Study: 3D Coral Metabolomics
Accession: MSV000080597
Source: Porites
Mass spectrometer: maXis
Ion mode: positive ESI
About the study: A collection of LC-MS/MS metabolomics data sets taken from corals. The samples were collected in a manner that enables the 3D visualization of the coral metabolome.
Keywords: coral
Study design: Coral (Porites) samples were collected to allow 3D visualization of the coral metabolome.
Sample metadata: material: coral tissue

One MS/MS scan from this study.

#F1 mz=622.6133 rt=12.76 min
504.326 = 14
339.073 = 13
319.216 = 14
287.037 = 14
283.277 = 13
282.277 = 26 "C18H36NO+"
264.270 = 100 "C18H34N+"
252.269 = 46 "C17H34N+"
251.250 = 13
245.134 = 14
226.956 = 22
205.076 = 14
200.859 = 14
181.082 = 15
160.126 = 15
147.019 = 14
96.085 = 14
70.062 = 18

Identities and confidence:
F1 (622.6133): Level 3: Cer 18:1;O2/22:0 | C40H79NO3 | [M+H]+.
